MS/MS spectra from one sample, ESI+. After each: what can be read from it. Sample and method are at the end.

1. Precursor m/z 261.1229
70.0660=30 C4H8N+, 86.0972=29 C5H12N+, 94.0293=11 C5H4NO+, 109.0291=16 C6H5O2+, 120.0814=60 C8H10N+, 136.0763=27 C8H10NO+, 148.0195=8, 151.0394=9 C8H7O3+, 151.0762=7 C9H11O2+, 166.0296=8, 179.0345=38, 188.1443=17, 197.0455=10, 202.0871=12 C12H12NO2+, 215.1208=17, 216.1399=9, 233.1660=16, 261.1257=100 C14H17N2O3+ (precursor)
-> Ion formula C14H17N2O3+; adduct and structure open. Class: Carboxylic acids and derivatives. (p = 0.97). RT 735 s.
Possible structures for C14H16N2O3 [M+H]+ (probability): 0.09 cyclo(tyrosyl-prolyl), O=C1NC(Cc2ccc(O)cc2)C(=O)N2CCCC12; 0.04 cyclo(Phe-4-Hyp), O=C1C(Cc2ccccc2)N=C(O)C2CC(O)CN12; 0.03 Penicillatide B, O=C1NC(O)(Cc2ccccc2)C(=O)N2CCCC12; 0.84 none of these

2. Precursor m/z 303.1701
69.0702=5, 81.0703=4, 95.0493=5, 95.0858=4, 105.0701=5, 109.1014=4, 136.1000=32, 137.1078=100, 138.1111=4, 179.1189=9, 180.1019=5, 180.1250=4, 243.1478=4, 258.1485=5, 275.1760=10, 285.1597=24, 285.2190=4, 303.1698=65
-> No confident match or formula. RT 735 s.

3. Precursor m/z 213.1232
61.0292=2 C2H5O2+, 72.0815=2, 86.0971=1, 123.0923=1, 131.9304=3, 135.0921=24 C8H11N2+, 147.0920=2 C9H11N2+, 149.1078=8 C9H13N2+, 149.9405=2, 151.0868=3 C8H11N2O+, 159.0924=1, 165.1024=3 C9H13N2O+, 177.1028=48 C10H13N2O+, 178.1060=1, 185.0714=1, 195.1132=41 C10H15N2O2+, 213.1240=100 C10H17N2O3+ (precursor)
-> Likely formula C10H16N2O3 ([M+H]+, ion C10H17N2O3+). Class: Diazines. (p = 0.99). RT 735 s.
Possible structures for C10H16N2O3 [M+H]+ (probability): 0.08 Cc1cnc(C)c(CC(O)C(O)CO)n1 (in silico); 0.07 4-(5,6-dimethylpyrazin-2-yl)butane-1,2,3-triol, Cc1ncc(CC(O)C(O)CO)nc1C; 0.04 Cc1cnc(CC(O)C(O)CO)c(C)n1 (in silico); 0.81 none of these

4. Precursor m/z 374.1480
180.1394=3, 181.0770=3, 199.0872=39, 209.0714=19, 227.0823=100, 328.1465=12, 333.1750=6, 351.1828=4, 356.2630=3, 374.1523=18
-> Unknown. RT 735 s.

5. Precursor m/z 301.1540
57.0706=10 C4H9+, 81.0706=8 C6H9+, 95.0858=8 C7H11+, 121.0287=8 C7H5O2+, 121.1017=7 C9H13+, 135.0923=6 C8H11N2+, 136.1000=86 C8H12N2+•, 137.1078=69 C8H13N2+, 159.1180=6 C12H15+, 171.0800=9, 179.1182=6 C10H15N2O+, 213.1269=8, 215.1174=7, 255.1019=6 C16H15O3+, 283.1087=7, 283.1445=23 C17H19N2O2+, 283.2024=14, 301.1564=100 C17H21N2O3+ (precursor)
-> Tentative composition C17H21N2O3+. (p = 0.63). RT 738 s.

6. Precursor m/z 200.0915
115.9798=2, 117.9600=8, 126.0918=6 C7H12NO+, 128.9511=6, 130.0502=4, 154.0865=100 C8H12NO2+, 158.9615=2, 159.9695=2, 182.0815=3, 182.1178=6, 200.0929=31 C9H14NO4+ (precursor)
-> Ion formula C9H14NO4+; adduct and structure open. Class: Carboxylic acids and derivatives. (p = 0.99). RT 740 s.

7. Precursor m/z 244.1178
57.0707=38 C4H9+, 61.0639=5, 62.0609=100 C2H8NO+, 70.0659=40 C4H8N+, 71.0864=31 C5H11+, 81.0343=5 C5H5O+, 85.1019=18 C6H13+, 98.0609=5 C5H8NO+, 120.0813=36 C8H10N+, 176.0714=4 C10H10NO2+, 180.9553=7, 198.0925=12, 200.1077=6, 216.1025=10, 217.1340=6, 226.0869=4, 226.1083=5 C11H16NO4+, 226.1801=5
-> Likely formula C11H17NO5 ([M+H]+, ion C11H18NO5+). (p = 0.70). RT 742 s.

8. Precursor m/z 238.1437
89.0603=7, 114.0554=7 C5H8NO2+, 136.0760=7 C8H10NO+, 142.0504=23 C6H8NO3+, 150.1281=21 C10H16N+, 174.0922=7 C11H12NO+, 176.0966=8, 178.0872=8 C10H12NO2+, 185.1022=7, 192.0661=11, 192.1028=16 C11H14NO2+, 192.1388=50 C12H18NO+, 196.1338=100 C11H18NO2+, 197.1292=19, 220.0616=12, 220.0975=15, 220.1352=8 C13H18NO2+, 238.1445=15 C13H20NO3+ (precursor)
-> Ion formula C13H20NO3+; adduct and structure open. (p = 0.99). RT 742 s.

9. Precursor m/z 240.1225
60.0451=2 C2H6NO+, 69.0705=2 C5H9+, 81.0343=5 C5H5O+, 126.0556=12 C6H8NO2+, 130.9669=2, 137.0965=5 C9H13O+, 140.0346=4 C6H6NO3+, 158.9498=2, 163.0869=2, 164.0709=3 C9H10NO2+, 176.9592=2, 194.0821=2 C10H12NO3+, 194.1179=20 C11H16NO2+, 212.1072=3, 212.1440=3, 222.1127=4 C12H16NO3+, 223.1087=2, 240.1237=100 C12H18NO4+ (precursor)
-> Likely formula C12H17NO4 ([M+H]+, ion C12H18NO4+). (p = 0.83). RT 743 s.

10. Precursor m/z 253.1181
69.0709=7 C5H9+, 81.0344=6 C5H5O+, 81.0709=3, 86.0971=26 C5H12N+, 105.0343=3, 139.0506=8 C6H7N2O2+, 140.0351=8 C6H6NO3+, 168.1028=5 C9H14NO2+, 188.0714=7 C11H10NO2+, 197.0614=3, 206.0824=4, 207.1135=100 C11H15N2O2+, 208.0969=5 C11H14NO3+, 208.1172=4, 225.0927=3, 236.0927=3, 236.1294=4, 236.1657=3
-> Likely formula C12H16N2O4 ([M+H]+, ion C12H17N2O4+). (p = 0.93). RT 746 s.
Possible structures for C12H16N2O4 [M+H]+ (probability): 0.16 CCC(C)C(NC(=O)c1ncccc1O)C(=O)O; 0.84 none of these

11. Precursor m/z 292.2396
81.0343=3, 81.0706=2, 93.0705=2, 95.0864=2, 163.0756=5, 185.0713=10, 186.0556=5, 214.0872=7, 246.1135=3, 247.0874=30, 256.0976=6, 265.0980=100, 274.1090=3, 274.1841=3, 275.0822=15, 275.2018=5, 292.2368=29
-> Unassigned. RT 751 s.

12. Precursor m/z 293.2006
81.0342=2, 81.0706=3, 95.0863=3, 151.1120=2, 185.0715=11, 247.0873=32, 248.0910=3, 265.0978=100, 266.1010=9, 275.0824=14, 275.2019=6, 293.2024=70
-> No confident match or formula. RT 752 s.

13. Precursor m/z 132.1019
69.0707=3, 78.9997=14, 79.0185=3, 79.9974=5, 84.0453=2, 86.0972=100 C5H12N+, 88.0050=39, 89.0027=20, 97.0102=4, 98.0082=2, 100.0144=2, 111.0203=2, 112.0185=2, 115.9644=6, 117.9597=3, 132.1022=4 C6H14NO2+ (precursor)
-> Likely formula C6H13NO2 ([M+H]+, ion C6H14NO2+). (p = 0.98). RT 756 s.
Possible structures for C6H13NO2 [M+H]+ (probability): 0.13 Leucine, CC(C)CC(N)C(=O)O; 0.06 Isoleucine, CCC(C)C(N)C(=O)O; 0.04 Norleucine, CCCCC(N)C(=O)O; 0.77 none of these

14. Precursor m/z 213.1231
61.0292=3 C2H5O2+, 72.0817=3 C4H10N+, 86.0972=2, 123.0924=2, 131.9300=3, 135.0921=36 C8H11N2+, 147.0918=2, 149.1077=12 C9H13N2+, 149.9407=2, 151.0869=4 C8H11N2O+, 159.0918=2, 165.1027=5 C9H13N2O+, 177.1028=64 C10H13N2O+, 185.1657=2, 186.1282=1, 195.1132=56 C10H15N2O2+, 213.1238=100 C10H17N2O3+ (precursor)
-> Likely formula C10H16N2O3 ([M+H]+, ion C10H17N2O3+). Class: Diazines. (p = 0.99). RT 758 s.
Possible structures for C10H16N2O3 [M+H]+ (probability): 0.08 Cc1cnc(C)c(CC(O)C(O)CO)n1 (in silico); 0.07 4-(5,6-dimethylpyrazin-2-yl)butane-1,2,3-triol, Cc1ncc(CC(O)C(O)CO)nc1C; 0.04 Cc1cnc(CC(O)C(O)CO)c(C)n1 (in silico); 0.81 none of these

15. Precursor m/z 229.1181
81.0343=8 C5H5O+, 98.0607=8 C5H8NO+, 135.0927=7 C8H11N2+, 139.0870=8 C7H11N2O+, 145.0654=8, 149.0713=10 C8H9N2O+, 151.0871=100 C8H11N2O+, 155.0858=10, 165.1028=12 C9H13N2O+, 175.0875=7 C10H11N2O+, 181.0974=10 C9H13N2O2+, 183.0813=33, 193.0977=75 C10H13N2O2+, 194.0818=10 C10H12NO3+, 201.0549=41, 211.0763=24, 211.1086=34 C10H15N2O3+, 229.1194=40 C10H17N2O4+ (precursor)
-> Likely formula C10H16N2O4 ([M+H]+, ion C10H17N2O4+). Class: Diazines. (p = 0.98). RT 760 s.

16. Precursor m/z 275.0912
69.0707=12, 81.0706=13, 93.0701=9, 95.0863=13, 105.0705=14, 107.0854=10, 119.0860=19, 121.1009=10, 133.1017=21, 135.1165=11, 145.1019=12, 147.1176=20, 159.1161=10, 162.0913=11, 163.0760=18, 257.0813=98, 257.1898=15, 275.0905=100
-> No annotation. RT 760 s.

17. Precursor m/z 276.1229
69.0706=10 C5H9+, 81.0704=10 C6H9+, 93.0706=10 C7H9+, 95.0135=97 C5H3O2+, 95.0860=12 C7H11+, 109.0288=17 C6H5O2+, 113.9640=17, 121.1017=9 C9H13+, 136.1123=27 C9H14N+, 154.9672=14, 162.0554=15 C9H8NO2+, 163.0759=97 C10H11O2+, 172.9780=13, 174.0556=10 C10H8NO2+, 230.1184=100 C14H16NO2+, 258.0834=33, 258.1126=9, 276.1253=34 C15H18NO4+ (precursor)
-> Likely formula C15H17NO4 ([M+H]+, ion C15H18NO4+). (p = 0.86). RT 763 s.

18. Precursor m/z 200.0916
117.9600=12, 126.0918=6 C7H12NO+, 128.9512=5, 130.0502=3, 135.9706=3, 154.0866=100 C8H12NO2+, 182.0817=3, 182.1180=6, 200.0926=32 C9H14NO4+ (precursor)
-> Ion formula C9H14NO4+; adduct and structure open. Class: Carboxylic acids and derivatives. (p = 0.99). RT 763 s.

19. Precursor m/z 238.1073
72.0815=24 C4H10N+, 81.0706=18 C6H9+, 114.0550=25 C5H8NO2+, 136.0761=25 C8H10NO+, 142.0504=80 C6H8NO3+, 164.0706=21 C9H10NO2+, 164.1440=23, 167.0910=20, 176.0958=66, 185.1020=49, 192.0660=46 C10H10NO3+, 192.1021=51 C11H14NO2+, 192.1388=32, 197.1297=63, 210.1498=75, 220.0609=54, 220.0971=52 C12H14NO3+, 238.1091=100 C12H16NO4+ (precursor)
-> Ion formula C12H16NO4+; adduct and structure open. (p = 0.96). RT 765 s.

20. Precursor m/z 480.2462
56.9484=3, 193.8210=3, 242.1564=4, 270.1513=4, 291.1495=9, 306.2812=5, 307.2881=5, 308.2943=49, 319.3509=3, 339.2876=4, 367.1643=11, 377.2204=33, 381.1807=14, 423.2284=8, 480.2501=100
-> No annotation. RT 766 s.

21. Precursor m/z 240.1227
67.0551=11 C5H7+, 69.0707=6 C5H9+, 70.0659=5 C4H8N+, 81.0706=35 C6H9+, 83.0862=7 C6H11+, 93.0706=12 C7H9+, 95.0862=55 C7H11+, 107.0862=15 C8H11+, 109.1018=18 C8H13+, 121.1017=20 C9H13+, 126.0555=12 C6H8NO2+, 135.1172=19 C10H15+, 151.1486=6, 177.1649=7, 187.1492=10, 194.1183=15 C11H16NO2+, 223.1698=13, 240.1237=100 C12H18NO4+ (precursor)
-> Ion formula C12H18NO4+; adduct and structure open. (p = 0.99). RT 766 s.

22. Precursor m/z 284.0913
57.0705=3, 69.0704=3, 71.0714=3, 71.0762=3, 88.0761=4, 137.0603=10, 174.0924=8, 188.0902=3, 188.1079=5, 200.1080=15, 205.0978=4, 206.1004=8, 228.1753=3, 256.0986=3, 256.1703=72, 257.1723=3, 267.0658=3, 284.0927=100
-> Unassigned. RT 769 s.

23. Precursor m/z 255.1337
69.0705=4 C5H9+, 86.0971=5 C5H12N+, 135.0920=16 C8H11N2+, 147.0919=7 C9H11N2+, 149.1073=10 C9H13N2+, 159.0923=9 C10H11N2+, 165.1030=11 C9H13N2O+, 177.1029=100 C10H13N2O+, 182.0963=4, 188.1076=16, 195.1133=62 C10H15N2O2+, 200.1076=50, 213.1246=10 C10H17N2O3+, 214.1241=8, 227.0713=4, 228.1758=11, 237.1241=72 C12H17N2O3+, 255.1355=41 C12H19N2O4+ (precursor)
-> Likely formula C12H18N2O4 ([M+H]+, ion C12H19N2O4+). (p = 0.95). RT 770 s.

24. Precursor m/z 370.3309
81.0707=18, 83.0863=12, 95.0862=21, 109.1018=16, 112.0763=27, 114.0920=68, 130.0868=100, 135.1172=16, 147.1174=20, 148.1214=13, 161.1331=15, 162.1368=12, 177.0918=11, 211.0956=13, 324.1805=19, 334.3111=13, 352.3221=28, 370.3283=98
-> Unassigned. RT 771 s.

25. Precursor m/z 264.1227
57.0707=21 C4H9+, 67.0550=28 C5H7+, 69.0705=22 C5H9+, 81.0706=38 C6H9+, 95.0499=24 C6H7O+, 95.0862=37 C7H11+, 109.1020=19 C8H13+, 120.0877=17, 194.1184=22 C11H16NO2+, 204.0664=66 C11H10NO3+, 204.1019=21 C12H14NO2+, 218.1186=45 C13H16NO2+, 218.1545=40, 222.1499=17, 225.0423=21, 246.1145=32 C14H16NO3+, 246.1498=49, 264.1258=100 C14H18NO4+ (precursor)
-> Ion formula C14H18NO4+; adduct and structure open. (p = 0.96). RT 773 s.

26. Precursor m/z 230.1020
81.0345=21 C5H5O+, 86.0608=71 C4H8NO+, 97.0292=20 C5H5O2+, 98.0608=79 C5H8NO+, 99.0443=12 C5H7O2+, 105.0705=25 C8H9+, 147.9523=18, 151.0869=13, 152.0910=40, 182.0820=33 C9H12NO3+, 184.0824=25, 184.1000=10, 184.1345=12, 194.0819=100 C10H12NO3+, 194.1011=35, 212.0939=51, 212.1112=15, 212.1296=26
-> Ion formula C10H16NO5+; adduct and structure open. (p = 0.99). RT 777 s.

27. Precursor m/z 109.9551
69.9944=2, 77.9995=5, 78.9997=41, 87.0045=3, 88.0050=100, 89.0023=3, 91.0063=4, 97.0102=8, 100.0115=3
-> No confident match or formula. RT 779 s.

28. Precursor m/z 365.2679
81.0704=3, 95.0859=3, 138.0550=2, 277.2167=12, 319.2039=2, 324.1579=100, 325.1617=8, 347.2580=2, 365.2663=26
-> No annotation. RT 781 s.

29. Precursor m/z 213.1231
61.0292=2, 72.0816=2 C4H10N+, 86.0973=1, 123.0923=2, 131.9301=2, 135.0921=25 C8H11N2+, 147.0919=2 C9H11N2+, 149.1077=8 C9H13N2+, 149.9412=1, 151.0866=3 C8H11N2O+, 159.0924=1, 165.1027=3 C9H13N2O+, 172.1700=4, 177.1028=49 C10H13N2O+, 185.1658=1, 186.1283=2, 195.1133=42 C10H15N2O2+, 213.1240=100 C10H17N2O3+ (precursor)
-> Likely formula C10H16N2O3 ([M+H]+, ion C10H17N2O3+). Class: Diazines. (p = 0.99). RT 781 s.
Possible structures for C10H16N2O3 [M+H]+ (probability): 0.08 Cc1cnc(C)c(CC(O)C(O)CO)n1 (in silico); 0.07 4-(5,6-dimethylpyrazin-2-yl)butane-1,2,3-triol, Cc1ncc(CC(O)C(O)CO)nc1C; 0.04 Cc1cnc(CC(O)C(O)CO)c(C)n1 (in silico); 0.81 none of these

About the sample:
Source given for the study: cereal vinegar sediment (food)
MS platform: Q Exactive HF-X
Sample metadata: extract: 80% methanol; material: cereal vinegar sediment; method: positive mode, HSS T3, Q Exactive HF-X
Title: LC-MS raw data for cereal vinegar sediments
